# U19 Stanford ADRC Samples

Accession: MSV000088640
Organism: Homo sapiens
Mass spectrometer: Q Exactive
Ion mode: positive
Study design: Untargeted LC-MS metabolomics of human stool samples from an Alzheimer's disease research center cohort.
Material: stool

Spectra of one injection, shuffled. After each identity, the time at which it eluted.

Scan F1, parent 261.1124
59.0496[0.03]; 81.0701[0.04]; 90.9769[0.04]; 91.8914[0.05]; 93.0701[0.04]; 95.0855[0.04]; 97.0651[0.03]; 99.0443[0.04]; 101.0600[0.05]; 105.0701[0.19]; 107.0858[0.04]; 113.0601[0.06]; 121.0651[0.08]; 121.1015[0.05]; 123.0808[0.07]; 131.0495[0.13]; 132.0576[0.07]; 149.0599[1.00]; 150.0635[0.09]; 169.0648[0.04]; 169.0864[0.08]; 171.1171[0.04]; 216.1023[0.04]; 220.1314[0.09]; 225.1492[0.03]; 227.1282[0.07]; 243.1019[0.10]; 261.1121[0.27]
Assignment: Ion formula C15H17O4+; adduct and structure open. Observed at 3.5 min.
Fragment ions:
- 99.0443 = C5H7O2+
- 101.0600 = C5H9O2+
- 105.0701 = C8H9+
- 113.0601 = C6H9O2+
- 121.0651 = C8H9O+
- 121.1015 = C9H13+
- 123.0808 = C8H11O+
- 131.0495 = C9H7O+
- 149.0599 = C9H9O2+
- 169.0864 = C9H13O3+
- 243.1019 = C15H15O3+
- 261.1121 = precursor

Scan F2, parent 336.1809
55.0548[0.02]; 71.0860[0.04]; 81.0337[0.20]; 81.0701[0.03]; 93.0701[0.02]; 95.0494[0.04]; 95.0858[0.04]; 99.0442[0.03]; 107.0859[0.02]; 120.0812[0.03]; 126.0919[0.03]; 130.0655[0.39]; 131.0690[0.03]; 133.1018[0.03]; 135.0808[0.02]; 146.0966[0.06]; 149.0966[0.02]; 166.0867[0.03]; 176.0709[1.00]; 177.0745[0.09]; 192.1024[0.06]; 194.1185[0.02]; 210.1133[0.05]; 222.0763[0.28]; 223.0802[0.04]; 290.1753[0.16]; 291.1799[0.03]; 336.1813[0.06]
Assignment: C18H26NO5+; most likely C18H25NO5 as [M+H]+. No structure assigned. Class: Carboxylic acids and derivatives. Observed at 3.4 min.
Structure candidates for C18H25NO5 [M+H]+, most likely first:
- 0.17 CCCCCC(=O)CC(NC(Cc1ccccc1)C(=O)O)C(=O)O (in silico)
- 0.83 other
Fragment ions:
- 81.0337 = C5H5O+
- 130.0655 = C9H8N+
- 146.0966 = C10H12N+
- 176.0709 = C10H10NO2+
- 192.1024 = C11H14NO2+
- 210.1133 = C11H16NO3+
- 222.0763 = C11H12NO4+
- 290.1753 = C17H24NO3+
- 336.1813 = precursor

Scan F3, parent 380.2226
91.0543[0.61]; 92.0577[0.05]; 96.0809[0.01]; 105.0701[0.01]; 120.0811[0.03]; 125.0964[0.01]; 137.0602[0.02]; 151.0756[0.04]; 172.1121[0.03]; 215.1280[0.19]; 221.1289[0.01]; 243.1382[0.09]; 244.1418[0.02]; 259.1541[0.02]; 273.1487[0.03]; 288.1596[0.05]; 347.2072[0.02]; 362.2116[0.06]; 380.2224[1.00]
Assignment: Ion formula C24H30NO3+; adduct and structure open. Observed at 3.4 min.
Fragment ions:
- 91.0543 = C7H7+
- 120.0811 = C8H10N+
- 151.0756 = C9H11O2+
- 172.1121 = C12H14N+
- 243.1382 = C16H19O2+
- 273.1487 = C17H21O3+
- 288.1596 = C17H22NO3+
- 362.2116 = C24H28NO2+
- 380.2224 = precursor

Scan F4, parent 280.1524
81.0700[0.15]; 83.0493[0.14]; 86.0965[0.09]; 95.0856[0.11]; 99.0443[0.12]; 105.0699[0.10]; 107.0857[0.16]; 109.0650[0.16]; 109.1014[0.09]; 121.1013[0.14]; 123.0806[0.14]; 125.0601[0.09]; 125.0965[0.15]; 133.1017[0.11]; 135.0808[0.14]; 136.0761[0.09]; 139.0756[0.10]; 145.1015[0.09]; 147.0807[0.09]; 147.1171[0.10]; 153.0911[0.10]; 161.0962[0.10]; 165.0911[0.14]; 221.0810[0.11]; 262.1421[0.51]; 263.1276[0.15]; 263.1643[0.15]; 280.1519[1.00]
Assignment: Ion formula C13H23NNaO4+; adduct and structure open. Another ion of the same compound would help confirm this. Observed at 3.4 min.
Fragment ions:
- 81.0700 = C6H9+
- 83.0493 = C5H7O+
- 86.0965 = C5H12N+
- 95.0856 = C7H11+
- 99.0443 = C5H7O2+
- 105.0699 = C8H9+
- 107.0857 = C8H11+
- 109.0650 = C7H9O+
- 109.1014 = C8H13+
- 121.1013 = C9H13+
- 123.0806 = C8H11O+
- 125.0601 = C7H9O2+
- 125.0965 = C8H13O+
- 133.1017 = C10H13+
- 135.0808 = C9H11O+
- 136.0761 = C8H10NO+
- 139.0756 = C8H11O2+
- 145.1015 = C11H13+
- 147.0807 = C10H11O+
- 147.1171 = C11H15+
- 153.0911 = C9H13O2+
- 161.0962 = C11H13O+
- 165.0911 = C10H13O2+
- 262.1421 = C13H21NNaO3+
- 280.1519 = precursor

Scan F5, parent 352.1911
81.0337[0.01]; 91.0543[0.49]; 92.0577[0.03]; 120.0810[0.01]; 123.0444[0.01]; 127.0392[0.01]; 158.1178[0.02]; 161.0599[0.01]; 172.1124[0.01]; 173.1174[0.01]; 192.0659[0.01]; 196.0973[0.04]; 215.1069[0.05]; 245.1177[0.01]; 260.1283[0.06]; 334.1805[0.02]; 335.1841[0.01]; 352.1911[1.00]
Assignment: Ion formula C22H26NO3+; adduct and structure open. Observed at 2.9 min.
Fragment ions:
- 91.0543 = C7H7+
- 196.0973 = C10H14NO3+
- 215.1069 = C14H15O2+
- 260.1283 = C15H18NO3+
- 334.1805 = C22H24NO2+
- 352.1911 = precursor

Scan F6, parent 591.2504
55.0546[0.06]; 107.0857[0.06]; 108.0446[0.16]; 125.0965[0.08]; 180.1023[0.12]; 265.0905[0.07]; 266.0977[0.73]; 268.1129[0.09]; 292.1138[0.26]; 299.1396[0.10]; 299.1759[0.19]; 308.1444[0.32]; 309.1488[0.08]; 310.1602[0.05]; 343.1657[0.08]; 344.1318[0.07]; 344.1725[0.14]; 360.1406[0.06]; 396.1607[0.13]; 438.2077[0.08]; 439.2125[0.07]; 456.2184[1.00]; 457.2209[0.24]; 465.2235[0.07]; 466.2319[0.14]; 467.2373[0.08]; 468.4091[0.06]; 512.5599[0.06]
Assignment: C33H36FN2O7+; most likely C33H35FN2O7 as [M+H]+. No structure assigned. Observed at 3.7 min.
Fragment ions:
- 55.0546 = C4H7+
- 107.0857 = C8H11+
- 108.0446 = C6H6NO+
- 125.0965 = C8H13O+
- 180.1023 = C10H14NO2+
- 292.1138 = C19H15FNO+
- 344.1725 = C19H24N2O4+•
- 360.1406 = C23H19FNO2+
- 465.2235 = C32H30FO2+
- 466.2319 = C32H31FO2+•
- 467.2373 = C32H32FO2+

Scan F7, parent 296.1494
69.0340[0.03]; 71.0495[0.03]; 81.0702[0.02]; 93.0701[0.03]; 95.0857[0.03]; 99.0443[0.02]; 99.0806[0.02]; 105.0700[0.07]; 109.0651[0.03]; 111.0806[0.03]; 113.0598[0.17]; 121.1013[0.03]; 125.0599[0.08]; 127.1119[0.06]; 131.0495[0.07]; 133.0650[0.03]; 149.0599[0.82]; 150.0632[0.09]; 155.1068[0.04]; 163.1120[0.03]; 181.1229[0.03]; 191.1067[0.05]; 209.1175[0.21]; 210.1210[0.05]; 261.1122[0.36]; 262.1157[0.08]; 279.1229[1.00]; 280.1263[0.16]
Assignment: C15H22NO5+; most likely C15H18O5 as [M+NH4]+. No structure assigned. Observed at 3.5 min.
Fragment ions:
- 105.0700 = C8H9+
- 113.0598 = C6H9O2+
- 125.0599 = C7H9O2+
- 127.1119 = C8H15O+
- 131.0495 = C9H7O+
- 149.0599 = C9H9O2+
- 191.1067 = C12H15O2+
- 209.1175 = C12H17O3+
- 261.1122 = C15H17O4+
- 279.1229 = C15H19O5+

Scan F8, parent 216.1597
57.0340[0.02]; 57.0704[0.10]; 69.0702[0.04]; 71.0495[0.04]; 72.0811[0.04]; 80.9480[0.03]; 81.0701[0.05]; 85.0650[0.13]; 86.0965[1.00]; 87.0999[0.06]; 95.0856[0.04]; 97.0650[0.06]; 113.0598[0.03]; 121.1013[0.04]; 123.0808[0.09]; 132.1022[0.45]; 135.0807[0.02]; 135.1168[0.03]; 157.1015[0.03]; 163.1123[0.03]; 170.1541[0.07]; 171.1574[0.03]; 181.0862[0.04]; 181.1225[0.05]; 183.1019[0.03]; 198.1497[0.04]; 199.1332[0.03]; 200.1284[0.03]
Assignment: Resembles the [M+H]+ spectrum of Leu-C7:0 (CCCCCCC(=O)NC(CC(C)C)C(=O)O, m/z 244.1907); the precursor differs by -C2H4. Likely C11H21NO3, observed as [M+H]+. The scaffold is a hypothesis. Observed at 3.5 min.
Fragment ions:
- 57.0704 = C4H9+
- 69.0702 = C5H9+
- 85.0650 = C5H9O+
- 86.0965 = C5H12N+
- 95.0856 = C7H11+
- 132.1022 = C6H14NO2+
- 170.1541 = C10H20NO+
- 198.1497 = C11H20NO2+

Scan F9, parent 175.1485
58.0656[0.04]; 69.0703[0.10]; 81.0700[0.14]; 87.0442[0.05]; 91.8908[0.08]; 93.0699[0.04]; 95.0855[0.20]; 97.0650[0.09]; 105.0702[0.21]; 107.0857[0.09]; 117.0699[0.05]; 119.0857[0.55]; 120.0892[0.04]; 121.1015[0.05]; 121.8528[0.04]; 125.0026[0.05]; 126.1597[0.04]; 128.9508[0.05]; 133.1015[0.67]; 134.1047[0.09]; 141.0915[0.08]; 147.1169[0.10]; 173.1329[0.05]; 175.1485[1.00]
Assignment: Ion formula C13H19+; adduct and structure open. Observed at 3.7 min.
Structure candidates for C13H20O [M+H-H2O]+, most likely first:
- 0.12 2,5,5-trimethyl-1,3,6,7-tetrahydronaphthalen-2-ol, CC1(O)CC=C2C(=CCCC2(C)C)C1
- 0.03 CC1=CC2=CC(O)CC(C)(C)C2CC1 (in silico)
- 0.85 other
Fragment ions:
- 69.0703 = C5H9+
- 81.0700 = C6H9+
- 93.0699 = C7H9+
- 95.0855 = C7H11+
- 105.0702 = C8H9+
- 107.0857 = C8H11+
- 117.0699 = C9H9+
- 119.0857 = C9H11+
- 121.1015 = C9H13+
- 133.1015 = C10H13+
- 147.1169 = C11H15+
- 175.1485 = precursor

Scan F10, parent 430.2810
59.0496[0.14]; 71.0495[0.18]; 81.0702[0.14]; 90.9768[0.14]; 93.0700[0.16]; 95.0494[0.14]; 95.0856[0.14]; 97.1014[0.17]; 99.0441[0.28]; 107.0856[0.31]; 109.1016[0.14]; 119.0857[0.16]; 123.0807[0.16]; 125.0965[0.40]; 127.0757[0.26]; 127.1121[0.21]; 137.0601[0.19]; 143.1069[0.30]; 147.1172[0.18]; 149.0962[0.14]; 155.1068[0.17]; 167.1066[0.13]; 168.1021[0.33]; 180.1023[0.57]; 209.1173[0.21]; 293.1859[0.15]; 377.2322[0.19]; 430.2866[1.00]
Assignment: Ion formula C22H40NO7+; adduct and structure open. Observed at 3.8 min.
Fragment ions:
- 59.0496 = C3H7O+
- 71.0495 = C4H7O+
- 81.0702 = C6H9+
- 93.0700 = C7H9+
- 95.0494 = C6H7O+
- 95.0856 = C7H11+
- 97.1014 = C7H13+
- 99.0441 = C5H7O2+
- 107.0856 = C8H11+
- 109.1016 = C8H13+
- 119.0857 = C9H11+
- 123.0807 = C8H11O+
- 125.0965 = C8H13O+
- 127.0757 = C7H11O2+
- 127.1121 = C8H15O+
- 137.0601 = C8H9O2+
- 143.1069 = C8H15O2+
- 147.1172 = C11H15+
- 149.0962 = C10H13O+
- 155.1068 = C9H15O2+
- 167.1066 = C10H15O2+
- 168.1021 = C9H14NO2+
- 180.1023 = C10H14NO2+
- 209.1173 = C12H17O3+
- 377.2322 = C22H33O5+

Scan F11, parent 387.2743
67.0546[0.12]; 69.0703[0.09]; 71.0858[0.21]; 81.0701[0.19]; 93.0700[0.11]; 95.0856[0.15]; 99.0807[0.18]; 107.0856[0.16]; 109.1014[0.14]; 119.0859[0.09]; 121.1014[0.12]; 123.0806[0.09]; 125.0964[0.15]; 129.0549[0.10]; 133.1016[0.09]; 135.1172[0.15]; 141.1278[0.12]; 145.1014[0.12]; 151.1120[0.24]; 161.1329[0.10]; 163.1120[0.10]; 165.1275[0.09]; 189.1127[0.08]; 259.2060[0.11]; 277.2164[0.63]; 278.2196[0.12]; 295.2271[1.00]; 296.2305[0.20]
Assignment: C21H39O6+; most likely C21H38O6 as [M+H]+. No structure assigned. Observed at 4.0 min.
Fragment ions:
- 67.0546 = C5H7+
- 69.0703 = C5H9+
- 71.0858 = C5H11+
- 81.0701 = C6H9+
- 93.0700 = C7H9+
- 95.0856 = C7H11+
- 99.0807 = C6H11O+
- 107.0856 = C8H11+
- 109.1014 = C8H13+
- 119.0859 = C9H11+
- 121.1014 = C9H13+
- 123.0806 = C8H11O+
- 125.0964 = C8H13O+
- 129.0549 = C6H9O3+
- 133.1016 = C10H13+
- 135.1172 = C10H15+
- 141.1278 = C9H17O+
- 145.1014 = C11H13+
- 151.1120 = C10H15O+
- 161.1329 = C12H17+
- 163.1120 = C11H15O+
- 165.1275 = C11H17O+
- 189.1127 = C9H17O4+
- 259.2060 = C18H27O+
- 277.2164 = C18H29O2+
- 295.2271 = C18H31O3+

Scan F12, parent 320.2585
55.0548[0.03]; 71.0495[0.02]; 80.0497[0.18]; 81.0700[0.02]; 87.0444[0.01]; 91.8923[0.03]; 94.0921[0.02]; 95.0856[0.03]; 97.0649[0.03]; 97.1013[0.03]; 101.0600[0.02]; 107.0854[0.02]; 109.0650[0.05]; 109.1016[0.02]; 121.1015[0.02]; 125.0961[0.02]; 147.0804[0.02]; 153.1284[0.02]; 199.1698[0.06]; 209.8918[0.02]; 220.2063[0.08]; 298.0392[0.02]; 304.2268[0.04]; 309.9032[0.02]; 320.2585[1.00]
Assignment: Ion formula C20H34NO2+; adduct and structure open. Observed at 4.1 min.
Structure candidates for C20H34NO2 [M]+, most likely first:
- 0.42 15-pyridin-1-ium-1-ylpentadecanoic acid, O=C(O)CCCCCCCCCCCCCC[n+]1ccccc1
- 0.03 2-pyridin-1-ium-1-ylpentadecanoic acid, CCCCCCCCCCCCCC(C(=O)O)[n+]1ccccc1
- 0.55 other
Fragment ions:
- 55.0548 = C4H7+
- 71.0495 = C4H7O+
- 80.0497 = C5H6N+
- 81.0700 = C6H9+
- 87.0444 = C4H7O2+
- 95.0856 = C7H11+
- 97.0649 = C6H9O+
- 97.1013 = C7H13+
- 101.0600 = C5H9O2+
- 107.0854 = C8H11+
- 109.0650 = C7H9O+
- 109.1016 = C8H13+
- 121.1015 = C9H13+
- 125.0961 = C8H13O+
- 147.0804 = C10H11O+
- 153.1284 = C10H17O+
- 199.1698 = C12H23O2+
- 220.2063 = C15H26N+
- 304.2268 = C19H30NO2+
- 320.2585 = precursor
